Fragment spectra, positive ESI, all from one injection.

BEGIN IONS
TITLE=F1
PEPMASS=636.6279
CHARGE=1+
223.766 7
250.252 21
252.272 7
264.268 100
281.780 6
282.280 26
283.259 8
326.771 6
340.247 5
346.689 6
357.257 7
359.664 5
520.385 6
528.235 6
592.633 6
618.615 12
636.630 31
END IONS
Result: [M+H]+ of Cer 18:1;O2/23:0, C41H81NO3 (rule-based lipid annotation). Retention 1490 s.

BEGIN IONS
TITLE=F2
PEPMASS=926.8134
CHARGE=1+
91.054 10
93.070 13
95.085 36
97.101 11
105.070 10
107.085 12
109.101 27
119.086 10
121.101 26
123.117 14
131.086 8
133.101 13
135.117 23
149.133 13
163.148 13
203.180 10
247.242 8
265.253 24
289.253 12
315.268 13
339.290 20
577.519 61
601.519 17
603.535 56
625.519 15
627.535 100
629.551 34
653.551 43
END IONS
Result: Level 3: TG 56:5 | C59H104O6 | [M+NH4]+. Sum composition; the individual chains are not resolved. Retention 1666 s.

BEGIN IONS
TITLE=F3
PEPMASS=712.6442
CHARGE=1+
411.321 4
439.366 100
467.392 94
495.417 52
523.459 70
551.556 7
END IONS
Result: Composition C43H86NO6+; not identified further. Likely class: Glycerolipids. Estimated probability 0.99. Retention 1552 s.

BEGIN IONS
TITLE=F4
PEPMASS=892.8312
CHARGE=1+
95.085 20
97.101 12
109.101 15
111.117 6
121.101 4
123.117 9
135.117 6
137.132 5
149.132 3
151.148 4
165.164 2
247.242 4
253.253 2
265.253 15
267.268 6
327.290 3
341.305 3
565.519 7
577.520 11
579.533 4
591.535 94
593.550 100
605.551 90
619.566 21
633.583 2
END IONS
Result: triacylglycerol; TG 53:1; C56H106O6; [M+NH4]+. Retention 1723 s.

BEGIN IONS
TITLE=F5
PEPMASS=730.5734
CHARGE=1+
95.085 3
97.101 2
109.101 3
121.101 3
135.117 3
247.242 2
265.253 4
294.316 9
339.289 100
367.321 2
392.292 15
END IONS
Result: Composition C41H81NO7P+; not identified further. Likely class: Glycerophospholipids. Estimated probability 1.00. Retention 1376 s.

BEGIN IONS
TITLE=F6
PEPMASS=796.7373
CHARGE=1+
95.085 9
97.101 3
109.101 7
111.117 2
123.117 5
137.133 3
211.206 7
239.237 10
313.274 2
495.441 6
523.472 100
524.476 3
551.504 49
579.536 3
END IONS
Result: Level 3: TG 46:0 | C49H94O6 | [M+NH4]+. Retention 1654 s.

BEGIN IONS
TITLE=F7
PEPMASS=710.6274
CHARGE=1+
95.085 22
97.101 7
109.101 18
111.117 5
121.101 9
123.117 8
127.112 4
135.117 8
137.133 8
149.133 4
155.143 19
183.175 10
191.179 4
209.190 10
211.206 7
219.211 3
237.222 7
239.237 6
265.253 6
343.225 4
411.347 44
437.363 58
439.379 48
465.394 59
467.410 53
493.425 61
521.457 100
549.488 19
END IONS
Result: Lipid: TG 40:1 (C43H80O6, [M+NH4]+). Sum composition; the individual chains are not resolved. Retention 1510 s.

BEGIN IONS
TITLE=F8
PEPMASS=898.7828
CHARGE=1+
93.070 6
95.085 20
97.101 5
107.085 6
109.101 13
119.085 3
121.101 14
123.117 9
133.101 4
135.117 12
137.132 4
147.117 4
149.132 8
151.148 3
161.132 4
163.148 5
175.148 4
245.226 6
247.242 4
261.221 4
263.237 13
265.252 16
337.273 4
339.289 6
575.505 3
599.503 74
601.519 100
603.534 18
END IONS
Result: Lipid: TG 54:5 (C57H100O6, [M+NH4]+). Sum composition; the individual chains are not resolved. Retention 1635 s.

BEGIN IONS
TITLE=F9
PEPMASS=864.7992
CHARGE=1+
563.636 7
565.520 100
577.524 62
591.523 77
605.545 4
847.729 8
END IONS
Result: Composition C54H106NO6+; not identified further. Likely class: Glycerolipids. Estimated probability 1.00. Retention 1690 s.

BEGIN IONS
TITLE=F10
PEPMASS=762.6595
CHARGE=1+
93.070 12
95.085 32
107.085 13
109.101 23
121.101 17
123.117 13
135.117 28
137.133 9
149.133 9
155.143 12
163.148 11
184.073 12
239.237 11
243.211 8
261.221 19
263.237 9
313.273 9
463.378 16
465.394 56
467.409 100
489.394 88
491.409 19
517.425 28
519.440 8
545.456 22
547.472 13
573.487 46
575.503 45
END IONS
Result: Level 3: TG 44:3 | C47H84O6 | [M+NH4]+. Retention 1532 s.

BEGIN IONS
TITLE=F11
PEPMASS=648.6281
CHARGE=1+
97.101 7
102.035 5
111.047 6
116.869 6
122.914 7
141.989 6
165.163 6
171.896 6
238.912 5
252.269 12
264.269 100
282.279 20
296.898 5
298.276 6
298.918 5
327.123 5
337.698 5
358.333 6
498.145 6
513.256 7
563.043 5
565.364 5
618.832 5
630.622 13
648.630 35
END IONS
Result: Level 3: Cer 18:1;O2/24:1 | C42H81NO3 | [M+H]+. Retention 1463 s.

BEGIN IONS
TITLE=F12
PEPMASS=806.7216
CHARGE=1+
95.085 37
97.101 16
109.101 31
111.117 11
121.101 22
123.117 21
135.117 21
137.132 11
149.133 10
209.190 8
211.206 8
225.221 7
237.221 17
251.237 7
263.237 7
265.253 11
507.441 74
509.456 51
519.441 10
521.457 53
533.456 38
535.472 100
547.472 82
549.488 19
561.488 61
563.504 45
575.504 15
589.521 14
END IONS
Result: triacylglycerol; TG 47:2; C50H92O6; [M+NH4]+. Sum composition; the individual chains are not resolved. Retention 1606 s.

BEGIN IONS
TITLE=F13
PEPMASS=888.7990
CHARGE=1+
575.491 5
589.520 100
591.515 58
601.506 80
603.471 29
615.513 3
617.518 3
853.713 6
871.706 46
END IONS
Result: Composition C56H106NO6+; not identified further. Likely class: Glycerolipids. Estimated probability 0.92. Retention 1666 s.

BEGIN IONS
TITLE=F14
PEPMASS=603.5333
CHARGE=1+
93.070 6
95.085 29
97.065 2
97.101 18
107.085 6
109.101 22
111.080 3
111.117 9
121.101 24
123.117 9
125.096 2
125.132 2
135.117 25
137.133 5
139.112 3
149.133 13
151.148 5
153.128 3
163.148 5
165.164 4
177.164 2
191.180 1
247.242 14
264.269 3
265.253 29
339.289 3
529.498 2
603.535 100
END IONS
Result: Ion C39H71O4+, likely [M+H-H2O]+ of C39H72O5; structure open. Likely class: Glycerolipids. Estimated probability 0.96. Retention 1397 s.

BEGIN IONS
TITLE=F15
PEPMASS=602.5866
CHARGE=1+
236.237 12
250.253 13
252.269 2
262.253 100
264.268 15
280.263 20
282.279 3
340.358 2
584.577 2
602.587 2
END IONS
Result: Composition C40H76NO2+; not identified further. Likely class: Fatty Acyls. Estimated probability 1.00. Retention 1418 s.

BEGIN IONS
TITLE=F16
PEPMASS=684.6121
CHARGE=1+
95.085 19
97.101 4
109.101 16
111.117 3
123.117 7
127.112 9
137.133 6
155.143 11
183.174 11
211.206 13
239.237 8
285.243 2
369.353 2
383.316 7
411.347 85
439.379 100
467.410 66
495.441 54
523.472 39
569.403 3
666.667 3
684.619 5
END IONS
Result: Level 3: TG 38:0 | C41H78O6 | [M+NH4]+. Retention 1511 s.

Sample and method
Source: Homo sapiens
Mass spectrometer: LTQ Velos ETD
This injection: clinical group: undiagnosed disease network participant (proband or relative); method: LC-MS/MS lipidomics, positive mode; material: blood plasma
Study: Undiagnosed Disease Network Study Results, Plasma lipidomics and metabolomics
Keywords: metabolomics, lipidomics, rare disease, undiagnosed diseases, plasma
